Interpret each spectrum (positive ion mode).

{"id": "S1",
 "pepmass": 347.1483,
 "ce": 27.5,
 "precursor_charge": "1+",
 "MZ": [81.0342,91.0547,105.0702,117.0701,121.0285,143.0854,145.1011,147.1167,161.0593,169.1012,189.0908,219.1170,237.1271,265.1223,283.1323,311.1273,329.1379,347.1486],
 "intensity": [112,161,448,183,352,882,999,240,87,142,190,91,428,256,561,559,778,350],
 "assignment": ["C5H5O+","C7H7+","C8H9+","C9H9+","C7H5O2+","C11H11+","C11H13+","C11H15+","C10H9O2+ loss of C9H14O4","C13H13+ loss of C6H10O6","C12H13O2+ loss of C7H10O4","C17H15+ loss of C2H8O6","C17H17O+ loss of C2H6O5","C18H17O2+ loss of CH6O4","C18H19O3+ loss of CH2O2 + H2O","C19H19O4+ loss of 2 H2O","C19H21O5+ loss of H2O","C19H23O6+ (precursor)"]}
Call: Composition C19H23O6+; not identified further.

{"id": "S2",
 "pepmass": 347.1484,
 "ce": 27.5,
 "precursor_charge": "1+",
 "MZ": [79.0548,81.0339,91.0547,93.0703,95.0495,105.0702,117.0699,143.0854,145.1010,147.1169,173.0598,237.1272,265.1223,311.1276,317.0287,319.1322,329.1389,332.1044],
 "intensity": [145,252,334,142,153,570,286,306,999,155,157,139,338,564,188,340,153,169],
 "assignment": ["C6H7+","C5H5O+","C7H7+","C7H9+","C6H7O+","C8H9+","C9H9+","C11H11+","C11H13+","C11H15+","C11H9O2+ loss of C8H14O4","C17H17O+ loss of C2H6O5","C18H17O2+ loss of CH6O4","C19H19O4+ loss of 2 H2O","","","C19H21O5+ loss of H2O",""]}
Call: Composition C19H23O6+; not identified further.

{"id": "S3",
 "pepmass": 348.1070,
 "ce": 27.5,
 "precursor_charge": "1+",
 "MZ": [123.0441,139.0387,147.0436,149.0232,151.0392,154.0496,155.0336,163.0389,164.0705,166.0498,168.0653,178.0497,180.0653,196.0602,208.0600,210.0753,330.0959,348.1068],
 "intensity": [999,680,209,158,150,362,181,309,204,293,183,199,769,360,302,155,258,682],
 "assignment": ["C7H7O2+","C7H7O3+","C9H7O2+","C8H5O3+ loss of C9H13NO4","C8H7O3+ loss of C9H11NO4","C7H8NO3+ loss of C10H10O4","C7H7O4+ loss of C10H11NO3","C9H7O3+ loss of C8H11NO4","C9H10NO2+ loss of C8H8O5","C8H8NO3+ loss of C9H10O4","C8H10NO3+ loss of C9H8O4","C9H8NO3+ loss of C8H10O4","C9H10NO3+ loss of C8H8O4","C9H10NO4+ loss of C8H8O3","C10H10NO4+ loss of C7H8O3","C10H12NO4+ loss of C7H6O3","C17H16NO6+ loss of H2O","C17H18NO7+ (precursor)"]}
Call: Composition C17H18NO7+; not identified further.

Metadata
Organism listed for the study: Dioscorea bulbifera
Instrument: Q Exactive
Title: Reference metabolome of Dioscorea bulbifera, several tissues, redundant spectra removed
